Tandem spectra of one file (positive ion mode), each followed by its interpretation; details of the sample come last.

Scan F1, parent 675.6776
338.3421 999 C22H44NO+
321.3149 277 C22H41O+
303.3047 274 C22H39+
97.1011 91 C7H13+
588.1996 82
83.0854 66 C6H11+
472.5393 63
433.7081 62
270.1192 61
59.0492 57 C3H7O+
Composition C44H87N2O2+; not identified further.

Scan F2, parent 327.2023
89.0598 999 C4H9O2+
133.0860 763 C6H13O3+
177.1123 183 C8H17O4+
327.2019 102 C14H31O8+ precursor
98.9842 35
283.1751 27
87.0440 24
Composition C14H31O8+; not identified further. Likely class: Organooxygen compounds.

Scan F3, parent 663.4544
495.2660 999 C30H40O4P+
551.3289 959 C34H48O4P+
607.3913 478 C38H56O4P+ (C4H8 lost)
439.2032 142 C26H32O4P+
663.4532 108 C42H64O4P+ precursor
648.4230 34
383.1426 22
[M+H]+ of Tris(2,4-di-tert-butylphenyl)phosphate (C42H63O4P); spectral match. CC(C)(C)c1ccc(OP(=O)(Oc2ccc(C(C)(C)C)cc2C(C)(C)C)Oc2ccc(C(C)(C)C)cc2C(C)(C)C)c(C(C)(C)C)c1. Class: Organic phosphoric acids and derivatives. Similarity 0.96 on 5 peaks.

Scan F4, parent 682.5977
383.3170 999 C23H43O4+
577.5204 607 C37H69O4+
409.3307 432 C25H45O4+
351.3129 131
528.7459 122
91.0842 118
81.8759 117
Ion C41H80NO6+, likely [M+NH4]+ of C41H76O6; structure open. Likely class: Glycerolipids.

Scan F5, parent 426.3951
184.1334 999 C10H18NO2+
408.3847 870 C26H50NO2+ (H2O lost)
166.1227 858 C10H16NO+
242.2845 120 C16H36N+
71.0857 119 C5H11+
138.1271 112 C9H16N+
85.1016 84 C6H13+
95.0265 64
184.8064 64
109.0512 63
352.3278 62
200.1663 59
Ion C26H52NO3+, likely [M+H]+ of C26H51NO3; structure open. Likely class: Fatty Acyls.
Possible structures for C26H51NO3 [M+H]+ (probability): CCCCCCCCCCCCCCCCNC(=O)CCCCCCCCC(=O)O (in silico) (0.20); something else (0.80)

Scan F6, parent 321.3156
321.3154 999 C22H41O+ precursor
97.1013 286 C7H13+
303.3040 239 C22H39+ (H2O lost)
95.0861 191 C7H11+
109.1015 106 C8H13+
83.0858 102 C6H11+
111.1168 101 C8H15+
81.0700 85 C6H9+
69.0702 83 C5H9+
123.1168 60 C9H15+
137.1319 56 C10H17+
149.1334 51 C11H17+
77.9258 47
Composition C22H41O+; not identified further.

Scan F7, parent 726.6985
708.6849 999 C45H90NO4+ (H2O lost)
60.0447 512 C2H6NO+
310.3119 204
324.3250 163
342.3358 149
669.4965 135
59.0496 129 C3H7O+
361.9141 121
136.9252 105
Lipid Cer 45:0;O4 (C45H91NO5, [M+H]+); chains and positions are not fixed.

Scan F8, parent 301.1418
301.1415 999 C16H22NaO4+ precursor
245.0784 27 C12H14NaO4+ (C4H8 lost)
66.8998 16
95.0467 15 C4H8NaO+
Composition C16H22NaO4+; not identified further.

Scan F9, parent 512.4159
133.0859 999 C6H13O3+
89.0600 731 C4H9O2+
327.2029 665
177.1127 531 C8H17O4+
256.2643 194 C16H34NO+
396.7887 173
85.1013 165 C6H13+
283.2634 112
71.0859 99 C5H11+
348.9157 97
164.8084 94
454.3570 93
484.9478 91
57.0705 88 C4H9+
Ion C26H58NO8+, likely [M+NH4]+ of C26H54O8; structure open. Likely class: Organooxygen compounds.
Possible structures for C26H54O8 [M+NH4]+ (probability): Dodecylheptaglycol, CCCCCCCCCCCCOCCOCCOCCOCCOCCOCCOCCO (0.30); CCCCCCCCCCC(C)OCCOCCOCCOCCOCCOCCOCCO (in silico) (0.05); something else (0.65)

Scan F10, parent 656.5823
383.3162 999 C23H43O4+
551.5015 306
355.2855 83 C21H39O4+
547.5606 59
239.2365 58 C16H31O+
84.9327 53
408.8430 52
205.8050 51
328.2378 51
73.9094 44
71.0492 42 C4H7O+
Ion C39H78NO6+, likely [M+NH4]+ of C39H74O6; structure open. Likely class: Glycerolipids.

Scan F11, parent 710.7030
692.6934 999 C45H90NO3+ (H2O lost)
60.0447 291 C2H6NO+
674.6724 117
324.3281 78
446.2232 67
90.9173 57
59.0077 55
Ion C45H92NO4+, likely [M+H]+ of C45H91NO4; structure open. Likely class: Sphingolipids.

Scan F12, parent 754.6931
495.4415 999 C31H59O4+
481.4252 890 C30H57O4+
509.4553 867 C32H61O4+
537.4880 290 C34H65O4+
466.6953 204
71.0865 175 C5H11+
Lipid: TG 43:0 (C46H88O6, [M+NH4]+).

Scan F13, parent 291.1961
291.1956 999 C18H27O3+ precursor
249.1849 856 C16H25O2+ (C2H2O lost)
268.8906 59
250.8824 25
Composition C18H27O3+; not identified further.

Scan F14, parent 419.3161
149.0235 999 C8H5O3+
71.0858 960 C5H11+
85.1013 627 C6H13+
57.0703 349 C4H9+
127.1483 67 C9H19+
167.0339 45 C8H7O4+
Best formula C26H42O4 as [M+H]+; not identified further.

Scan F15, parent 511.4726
71.0857 999 C5H11+
129.0547 777 C6H9O3+
57.0703 772 C4H9+
85.1012 596 C6H13+
111.0442 494 C6H7O2+
101.0598 259 C5H9O2+
99.1170 222 C7H15+
113.1324 135 C8H17+
311.2580 99 C19H35O3+
413.7947 91
147.0661 89 C6H11O4+
352.0056 66
277.1078 60
55.0401 54
Composition C32H63O4+; not identified further. Likely class: Fatty Acyls.

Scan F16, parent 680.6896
662.6826 999 C44H88NO2+ (H2O lost)
312.3263 218 C20H42NO+
644.6729 78 C44H86NO+ (2 H2O lost)
509.3251 61
359.7701 49
271.9604 48
673.1752 48
130.9532 47
60.8970 44
59.0495 42 C3H7O+
60.0447 37
Ion C44H90NO3+, likely [M+H]+ of C44H89NO3; structure open. Likely class: Sphingolipids.

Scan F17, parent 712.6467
439.3766 999
467.4099 892 C29H55O4+
495.4405 800 C31H59O4+
523.4742 238 C33H63O4+
703.6667 188
415.8447 162
274.7569 151
105.8960 151
555.1902 151
509.4682 148
91.0630 136
59.0496 125 C3H7O+
Lipid: TG 40:0 (C43H82O6, [M+NH4]+).

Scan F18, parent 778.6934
116.1437 999
507.4409 679 C32H59O4+
521.4569 397 C33H61O4+
535.4689 150
285.2413 126
610.7101 124
538.6133 106
549.0245 97
202.9749 94
123.8568 89
Composition C48H92NO6+; not identified further. Likely class: Glycerolipids.

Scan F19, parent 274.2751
274.2740 999 C16H36NO2+ precursor
256.2640 7 C16H34NO+ (H2O lost)
135.0975 7
106.0870 6 C4H12NO2+
Composition C16H36NO2+; not identified further.
Possible structures (probability): Palmitic acid, CCCCCCCCCCCCCCCC(=O)O as [M+NH4]+ (0.30); Lauryldiethanolamine, CCCCCCCCCCCCN(CCO)CCO as [M+H]+ (0.04); something else (0.66)

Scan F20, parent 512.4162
327.2024 999 C14H31O8+
133.0860 963 C6H13O3+
89.0598 947 C4H9O2+
177.1124 420 C8H17O4+
71.0859 411 C5H11+
396.7910 214
256.2639 208 C16H34NO+
85.1015 172 C6H13+
414.8021 133
129.0546 124 C6H9O3+
141.9213 123
283.2625 112
91.8590 110
125.9239 106
Composition C26H58NO8+; not identified further. Likely class: Organooxygen compounds.

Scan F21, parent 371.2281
89.0598 999 C4H9O2+ (*CCOCCO)
133.0858 721 C6H13O3+ (*CCOCCOCCO)
177.1122 194 C8H17O4+ (*CCOCCOCCOCCO)
371.2328 71
183.8401 40
88.0679 40
Best structure, with high confidence: Octaethylene glycol, OCCOCCOCCOCCOCCOCCOCCOCCO (C16H34O9, [M+H]+). Likely class: Organooxygen compounds.
Possible structures for C16H34O9 [M+H]+ (probability): Octaethylene glycol, OCCOCCOCCOCCOCCOCCOCCOCCO (0.92); something else (0.08)

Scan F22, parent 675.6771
338.3418 999 C22H44NO+
321.3163 253 C22H41O+
303.3050 248 C22H39+
135.1168 54 C10H15+
139.1483 46 C10H19+
59.0494 46 C3H7O+
71.0859 44 C5H11+
83.0855 42 C6H11+
387.3988 41 C28H51+
126.0819 36
78.1113 36
111.1177 36
473.3424 36
116.9762 34
Composition C44H87N2O2+; not identified further.

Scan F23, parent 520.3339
89.0598 999 C4H9O2+ (*CCOCCO)
133.0859 963 C6H13O3+ (*CCOCCOCCO)
177.1124 311 C8H17O4+ (*CCOCCOCCOCCO)
503.3091 104
87.0440 81 C4H7O2+
131.0703 62 C6H11O3+
498.4052 62
233.1925 59
420.8094 55
361.7348 54
286.0547 52
Putatively undecaethylene glycol (C22H46O12, [M+NH4]+): C(COCCOCCOCCOCCOCCOCCOCCO)OCCOCCOCCO. Class: Organooxygen compounds. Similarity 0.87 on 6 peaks.

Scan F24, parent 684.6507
666.6412 999 C42H84NO4+ (H2O lost)
282.2802 500 C18H36NO+
60.0447 375 C2H6NO+
59.0495 199 C3H7O+
155.8456 99
91.0128 98
98.1231 97
Ion C42H86NO5+, likely [M+H]+ of C42H85NO5; structure open. Likely class: Sphingolipids.

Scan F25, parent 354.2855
103.0755 999 C5H11O2+
59.0495 80 C3H7O+
175.1333 36
119.0705 35
87.0444 29
163.1335 24
101.0965 23
Ion C17H40NO6+, likely [M+NH4]+ of C17H36O6; structure open. Likely class: Organooxygen compounds.
Possible structures for C17H36O6 [M+NH4]+ (probability): CCCCOCCOCCOCOCCOCCOCCCC (0.42); something else (0.58)

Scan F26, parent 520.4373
177.0547 999 C10H9O3+
233.1171 134 C14H17O3+
57.0702 113 C4H9+
149.0600 51 C9H9O2+
85.1014 33
195.0653 33
102.1283 27
520.4410 27 C32H58NO4+ precursor
344.9938 26
469.6557 24
205.1226 24
436.6724 22
71.0853 21
116.9031 21
Ion C32H58NO4+, likely [M+NH4]+ of C32H54O4; structure open.

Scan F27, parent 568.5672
568.5667 999 C36H74NO3+ precursor
311.2942 235 C20H39O2+
284.2949 233 C18H38NO+
283.2635 43 C18H35O2+
205.0695 31
120.8833 29
211.0377 27
81.1037 26
Composition C36H74NO3+; not identified further. Likely class: Fatty Acyls.

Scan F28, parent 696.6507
311.2946 999 C20H39O2+
696.6502 364 C43H86NO5+ precursor
511.8390 46
488.8805 41
Composition C43H86NO5+; not identified further.

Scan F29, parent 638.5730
339.2896 999 C21H39O3+
603.5373 400 C39H71O4+ (H2O + NH3 lost)
265.2519 46 C18H33O+
616.8510 32
139.9111 29
113.0797 27
84.9108 26
Lipid: DG 18:1_18:1 (C39H72O5, [M+NH4]+).

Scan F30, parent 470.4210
270.2430 999 C16H32NO2+
288.2533 45 C16H34NO3+
270.2137 32
227.2018 24
106.0862 24
269.8072 23
251.0549 21
88.0760 20
Ion C28H56NO4+, likely [M+H]+ of C28H55NO4; structure open. Likely class: Fatty Acyls.
Possible structures for C28H55NO4 [M+H]+ (probability): 2-[dodecanoyl(2-hydroxyethyl)amino]ethyl dodecanoate, CCCCCCCCCCCC(=O)OCCN(CCO)C(=O)CCCCCCCCCCC (0.43); 2-(2-dodecanoyloxyethylamino)ethyl dodecanoate, CCCCCCCCCCCC(=O)OCCNCCOC(=O)CCCCCCCCCCC (0.08); something else (0.49)

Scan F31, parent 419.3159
149.0235 999 C8H5O3+
71.0857 971 C5H11+
85.1013 601 C6H13+
57.0703 329 C4H9+
127.1482 66 C9H19+
167.0339 57 C8H7O4+
Formula only (level 4): C26H42O4, [M+H]+.

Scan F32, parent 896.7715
599.5037 999 C39H67O4+
843.3278 90
601.5184 81 C39H69O4+
263.2358 64
476.4919 57
81.0697 55 C6H9+
67.0544 53 C5H7+
67.8794 52
73.9350 50
triacylglycerol; TG 54:6; C57H98O6; [M+NH4]+.

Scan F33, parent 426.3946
408.3831 999 C26H50NO2+ (H2O lost)
184.1335 967 C10H18NO2+
166.1229 644 C10H16NO+
242.2844 210 C16H36N+
138.1279 100 C9H16N+
71.0856 82 C5H11+
85.1011 63 C6H13+
240.2706 62
99.8742 50
80.8720 44
64.9406 42
Ion C26H52NO3+, likely [M+H]+ of C26H51NO3; structure open. Likely class: Fatty Acyls.
Possible structures for C26H51NO3 [M+H]+ (probability): CCCCCCCCCCCCCCCCNC(=O)CCCCCCCCC(=O)O (in silico) (0.20); something else (0.80)

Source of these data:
Organism or sample type: Homo sapiens
Acquired on: Thermo Q Exactive Orbitrap
Method: positive polarity, reversed-phase C18
Material: LNCaP AI cells
Extract: butanol-methanol (1:1)
Run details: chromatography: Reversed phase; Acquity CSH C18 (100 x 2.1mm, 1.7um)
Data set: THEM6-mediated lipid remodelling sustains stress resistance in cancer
